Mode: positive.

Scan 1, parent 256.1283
62.031:43
70.065:41 <C4H8N+>
72.080:1000 <C4H10N+>
78.914:46
139.086:47 <C7H11N2O+>
157.097:89 <C7H13N2O2+>
ID: Ion formula C11H18N3O4+; adduct and structure open. Class: Carboxylic acids and derivatives. Confidence 0.99. Retention time: 211 s. Energy setting: 35.

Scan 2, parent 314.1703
70.065:380 <C4H8N+>
86.096:232 <C5H12N+>
114.091:220 <C6H12NO+>
116.070:1000 <C5H10NO2+>
173.091:943 <C7H13N2O3+>
173.803:134
245.054:128
245.815:111
296.159:559 <C14H22N3O4+>
302.960:120
ID: Ion C14H24N3O5+, likely [M+H]+ of C14H23N3O5; structure open. Class: Polypeptides. Confidence 0.99. Retention time: 211 s. Energy setting: 35.
Possible structures for C14H23N3O5 [M+H]+ (probability): 0.09 CC(C)CC(NC=O)C(=O)NCC(=O)N1CCCC1C(=O)O (in silico); 0.05 CCC(C)C(NC=O)C(=O)NCC(=O)N1CCCC1C(=O)O (in silico); 0.86 something else

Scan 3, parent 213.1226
70.065:691 <C4H8N+>
88.075:207 <C4H10NO+>
98.060:1000 <C5H8NO+>
126.054:128 <C6H8NO2+>
185.128:224 <C9H17N2O2+>
211.155:44
213.123:64 <C10H17N2O3+ precursor>
ID: Ion C10H17N2O3+, likely [M+H]+ of C10H16N2O3; structure open. Confidence 0.97. Retention time: 211 s. Energy setting: 35.
Possible structures for C10H16N2O3 [M+H]+ (probability): 0.31 2-(morpholine-4-carbonyl)pyrrolidine-1-carbaldehyde, O=CN1CCCC1C(=O)N1CCOCC1; 0.69 something else

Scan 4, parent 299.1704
70.065:1000 <C4H8N+>
97.102:52
106.043:48
121.016:55
128.100:51
155.081:61 <C7H11N2O2+>
164.917:45
183.076:448 <C8H11N2O3+>
254.149:192 <C12H20N3O3+>
ID: Ion formula C13H23N4O4+; adduct and structure open. Confidence 0.98. Retention time: 212 s. Energy setting: 35.

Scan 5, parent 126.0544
53.038:118 <C4H5+>
54.034:42 <C3H4N+>
55.017:27 <C3H3O+>
55.054:30 <C4H7+>
55.941:12
56.049:74 <C3H6N+>
57.033:19 <C3H5O+>
70.065:47 <C4H8N+>
71.012:82 <C3H3O2+>
80.049:44 <C5H6N+>
81.033:63 <C5H5O+>
98.059:25 <C5H8NO+>
108.044:33 <C6H6NO+>
109.028:22 <C6H5O2+>
121.027:11
126.054:1000 <C6H8NO2+ precursor>
ID: Ion formula C6H8NO2+; adduct and structure open. Confidence 1.00. Retention time: 212 s. Energy setting: 35.

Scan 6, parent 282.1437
70.065:1000 <C4H8N+>
73.041:52
134.095:53 <C9H12N+>
139.086:101 <C7H11N2O+>
155.080:92 <C7H11N2O2+>
183.076:166 <C8H11N2O3+>
246.026:52
278.714:54
ID: Best ion formula, uncertain: C13H20N3O4+. Confidence 0.78. Retention time: 213 s. Energy setting: 35.

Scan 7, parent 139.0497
66.033:192 <C4H4N+>
68.049:139 <C4H6N+>
75.034:80
93.044:990 <C5H5N2+>
95.060:155 <C5H7N2+>
111.091:125
121.039:1000 <C6H5N2O+>
139.050:783 <C6H7N2O2+ precursor>
ID: Level 2: Urocanic acid | C6H6N2O2 | [M+H]+ | O=C(O)C=Cc1cnc[nH]1. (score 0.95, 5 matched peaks). Retention time: 213 s. Energy setting: 35.

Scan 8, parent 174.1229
57.033:30
60.055:30
86.060:195 <C4H8NO+>
87.044:1000 <C4H7O2+>
90.086:26
102.091:31
115.075:604 <C6H11O2+>
128.081:50 <C5H10N3O+>
132.080:33
143.864:29
146.060:34
174.123:317 <C7H16N3O2+ precursor>
ID: Ion C7H16N3O2+, likely [M+H]+ of C7H15N3O2; structure open. Class: Carboxylic acids and derivatives. Confidence 0.97. Retention time: 214 s. Energy setting: 35.
Possible structures for C7H15N3O2 [M+H]+ (probability): 0.17 ethyl 4-(diaminomethylideneamino)butanoate, CCOC(=O)CCCNC(=N)N (in silico); 0.83 something else

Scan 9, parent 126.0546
53.038:90 <C4H5+>
54.034:23 <C3H4N+>
54.035:10
55.017:27 <C3H3O+>
55.054:26 <C4H7+>
56.049:81 <C3H6N+>
57.033:14 <C3H5O+>
68.997:16 <C3HO2+>
70.065:46 <C4H8N+>
71.012:71 <C3H3O2+>
80.049:36 <C5H6N+>
81.033:51 <C5H5O+>
84.044:13 <C4H6NO+>
84.959:13
97.052:12
98.059:39 <C5H8NO+>
108.044:47 <C6H6NO+>
109.028:30 <C6H5O2+>
126.054:1000 <C6H8NO2+ precursor>
ID: Ion formula C6H8NO2+; adduct and structure open. Possibly formed in the source. Confidence 1.00. Retention time: 215 s. Energy setting: 35.

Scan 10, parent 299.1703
63.090:48
70.065:1000 <C4H8N+>
115.086:58 <C5H11N2O+>
116.125:49
124.135:46
141.101:86 <C7H13N2O+>
155.081:53 <C7H11N2O2+>
159.146:53
169.097:75 <C8H13N2O2+>
186.123:94 <C8H16N3O2+>
211.107:161 <C10H15N2O3+>
222.205:55
ID: Ion C13H23N4O4+, likely [M+H]+ of C13H22N4O4; structure open. Class: Polypeptides. Confidence 0.98. Retention time: 216 s. Energy setting: 35.
Possible structures for C13H22N4O4 [M+H]+ (probability): 0.30 CC(=O)NC(C)C(=O)N1CCCC1C(=O)NC(C)C(N)=O; 0.06 CC(=O)NC(C)C(=O)NC(C)C(=O)N1CCCC1C(N)=O (in silico); 0.64 something else

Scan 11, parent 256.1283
55.054:91 <C4H7+>
56.049:51 <C3H6N+>
62.905:50
63.963:45
70.078:58
72.080:1000 <C4H10N+>
89.059:89 <C4H9O2+>
100.075:184 <C5H10NO+>
112.115:54
128.070:104 <C6H10NO2+>
136.095:60
139.086:108 <C7H11N2O+>
162.070:52
185.091:99 <C8H13N2O3+>
196.169:365
213.195:106
ID: Ion formula C11H18N3O4+; adduct and structure open. Confidence 0.99. Retention time: 217 s. Energy setting: 35.

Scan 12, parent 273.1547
72.080:1000 <C4H10N+>
77.940:101
100.075:172 <C5H10NO+>
101.070:92 <C4H9N2O+>
105.030:93
121.136:104
128.070:117 <C6H10NO2+>
132.065:256 <C5H10NO3+>
185.091:110 <C8H13N2O3+>
255.144:108 <C11H19N4O3+>
ID: Ion C11H21N4O4+, likely [M+H]+ of C11H20N4O4; structure open. Confidence 0.77. Retention time: 217 s. Energy setting: 35.
Possible structures for C11H20N4O4 [M+H]+ (probability): 0.13 CC(NC(=O)C(NC=O)C(C)C)C(=O)NCC(N)=O (in silico); 0.87 something else

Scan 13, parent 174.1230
69.033:45 <C4H5O+>
86.060:183 <C4H8NO+>
87.044:1000 <C4H7O2+>
115.075:560 <C6H11O2+>
128.081:55 <C5H10N3O+>
132.101:51 <C6H14NO2+>
146.092:29
174.123:280 <C7H16N3O2+ precursor>
ID: Ion C7H16N3O2+, likely [M+H]+ of C7H15N3O2; structure open. Confidence 0.99. Retention time: 217 s. Energy setting: 35.
Possible structures for C7H15N3O2 [M+H]+ (probability): 0.17 ethyl 4-(diaminomethylideneamino)butanoate, CCOC(=O)CCCNC(=N)N (in silico); 0.83 something else

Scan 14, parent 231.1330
70.065:321 <C4H8N+>
71.049:25
88.039:21
94.065:27
95.049:39
112.075:1000 <C6H10NO+>
126.090:27
130.086:51 <C6H12NO2+>
172.096:310 <C8H14NO3+>
189.122:67 <C8H17N2O3+>
213.122:42 <C10H17N2O3+>
ID: Ion C10H19N2O4+, likely [M+H]+ of C10H18N2O4; structure open. Confidence 0.95. Retention time: 217 s. Energy setting: 35.

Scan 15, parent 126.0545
53.038:96 <C4H5+>
54.033:32 <C3H4N+>
55.018:12 <C3H3O+>
55.054:31 <C4H7+>
56.049:69 <C3H6N+>
56.051:16
57.033:20 <C3H5O+>
58.065:10
68.997:13 <C3HO2+>
70.065:64 <C4H8N+>
71.012:68 <C3H3O2+>
80.049:37 <C5H6N+>
81.033:67 <C5H5O+>
84.044:23 <C4H6NO+>
84.959:16
98.059:34 <C5H8NO+>
108.044:33 <C6H6NO+>
109.028:26 <C6H5O2+>
115.001:9
126.054:1000 <C6H8NO2+ precursor>
ID: Ion formula C6H8NO2+; adduct and structure open. Confidence 1.00. Retention time: 218 s. Energy setting: 35.

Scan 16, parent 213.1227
64.970:72
67.964:72
70.065:281 <C4H8N+>
112.075:1000 <C6H10NO+>
172.096:135 <C8H14NO3+>
ID: Ion formula C10H17N2O3+; adduct and structure open. Confidence 0.99. Retention time: 219 s. Energy setting: 35.

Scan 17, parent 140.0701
57.934:126
58.065:142 <C3H8N+>
70.065:1000 <C4H8N+>
74.937:77
94.872:71
112.075:210 <C6H10NO+>
116.971:120
ID: Ion formula C7H10NO2+; adduct and structure open. Confidence 1.00. Retention time: 219 s. Energy setting: 35.
Possible structures (probability): 0.30 N-acetylproline, CC(=O)N1CCCC1C(=O)O as [M+H-H2O]+; 0.05 2-methyl-4-propylidene-1,3-oxazol-5-one, CCC=C1N=C(C)OC1=O as [M+H]+; 0.65 something else

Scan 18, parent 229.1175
70.065:1000 <C4H8N+>
110.901:29
112.075:609 <C6H10NO+>
140.070:191 <C7H10NO2+>
170.117:32
ID: Ion C10H17N2O4+, likely [M+H]+ of C10H16N2O4; structure open. Confidence 1.00. Retention time: 220 s. Energy setting: 35.
Possible structures for C10H16N2O4 [M+H]+ (probability): 0.11 CC(=O)N1CCCC1C(=O)NC(C)C(=O)O (in silico); 0.89 something else

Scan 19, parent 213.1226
67.902:48
70.065:709 <C4H8N+>
72.080:100 <C4H10N+>
74.931:50
98.060:1000 <C5H8NO+>
98.984:60
122.937:49
126.054:168 <C6H8NO2+>
206.085:54
ID: Ion C10H17N2O3+, likely [M+H]+ of C10H16N2O3; structure open. Confidence 0.94. Retention time: 220 s. Energy setting: 35.
Possible structures for C10H16N2O3 [M+H]+ (probability): 0.31 2-(morpholine-4-carbonyl)pyrrolidine-1-carbaldehyde, O=CN1CCCC1C(=O)N1CCOCC1; 0.69 something else

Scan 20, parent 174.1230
55.054:509 <C4H7+>
73.064:461 <C4H9O+>
86.059:105 <C4H8NO+>
87.044:675 <C4H7O2+>
100.075:170 <C5H10NO+>
115.075:1000 <C6H11O2+>
123.149:93
174.123:640 <C7H16N3O2+ precursor>
ID: Ion C7H16N3O2+, likely [M+H]+ of C7H15N3O2; structure open. Confidence 0.95. Retention time: 220 s. Energy setting: 35.

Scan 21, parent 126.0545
53.038:106 <C4H5+>
54.033:35 <C3H4N+>
54.983:11
55.017:11 <C3H3O+>
55.054:32 <C4H7+>
56.049:69 <C3H6N+>
58.065:25
68.997:23 <C3HO2+>
70.065:57 <C4H8N+>
71.012:83 <C3H3O2+>
80.049:28 <C5H6N+>
81.033:65 <C5H5O+>
84.044:23 <C4H6NO+>
84.959:10
95.906:9
98.059:21 <C5H8NO+>
108.044:43 <C6H6NO+>
109.028:27 <C6H5O2+>
126.054:1000 <C6H8NO2+ precursor>
ID: Ion formula C6H8NO2+; adduct and structure open. Confidence 1.00. Retention time: 221 s. Energy setting: 35.

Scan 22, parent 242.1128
70.065:82 <C4H8N+>
79.109:58
84.080:106 <C5H10N+>
111.091:673 <C6H11N2+>
114.054:133 <C5H8NO2+>
117.950:58
125.070:74 <C6H9N2O+>
139.086:1000 <C7H11N2O+>
167.081:125 <C8H11N2O2+>
197.091:66 <C9H13N2O3+>
214.975:59
ID: Ion C10H16N3O4+, likely [M+H]+ of C10H15N3O4; structure open. Confidence 0.75. Retention time: 221 s. Energy setting: 35.

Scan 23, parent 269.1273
70.065:35 <C4H8N+>
81.069:23
128.070:43 <C6H10NO2+>
170.805:20
181.075:90 <C12H9N2+>
182.083:228 <C12H10N2+•>
195.091:50 <C13H11N2+>
209.106:86 <C14H13N2+>
223.122:746 <C15H15N2+>
250.221:20
251.117:485 <C16H15N2O+>
269.127:1000 <C16H17N2O2+ precursor>
ID: Ion C16H17N2O2+, likely [M+H]+ of C16H16N2O2; structure open. Confidence 0.99. Retention time: 221 s. Energy setting: 35.
Possible structures for C16H16N2O2 [M+H]+ (probability): 0.12 O=C(O)CCCCc1nccc2c1[nH]c1ccccc12 (in silico); 0.06 CC(CC(=O)O)Cc1nccc2c1[nH]c1ccccc12 (in silico); 0.82 something else

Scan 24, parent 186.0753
52.948:73
84.044:1000 <C4H6NO+>
101.002:81
107.963:78
110.980:75
126.054:574 <C6H8NO2+>
144.180:81
ID: Ion formula C8H12NO4+; adduct and structure open. Confidence 0.97. Retention time: 222 s. Energy setting: 35.
Possible structures for C8H11NO4 [M+H]+ (probability): 0.11 [(2S)-1-acetyl-5-oxopyrrolidin-2-yl] acetate, CC(=O)OC1CCC(=O)N1C(C)=O; 0.89 something else

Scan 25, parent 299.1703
68.967:135
70.065:1000 <C4H8N+>
72.080:126 <C4H10N+>
100.075:212 <C5H10NO+>
115.086:431 <C5H11N2O+>
127.086:300 <C6H11N2O+>
135.842:124
148.970:165
172.108:171 <C7H14N3O2+>
281.160:174 <C13H21N4O3+>
281.327:138
ID: Ion C13H23N4O4+, likely [M+H]+ of C13H22N4O4; structure open. Confidence 0.93. Retention time: 223 s. Energy setting: 35.
Possible structures for C13H22N4O4 [M+H]+ (probability): 0.13 CC(C)C(NC=O)C(=O)NCC(=O)N1CCCC1C(N)=O (in silico); 0.87 something else

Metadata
Sample origin: Homo sapiens
Acquired on: Obitrap ID-X Tribrid
Time: 790 days post-mortem
Material: tibial bone
Clinical group: deceased body donor
Method: HILIC, positive ESI, metabolomics
Decomposition stage: Skeletonised
Data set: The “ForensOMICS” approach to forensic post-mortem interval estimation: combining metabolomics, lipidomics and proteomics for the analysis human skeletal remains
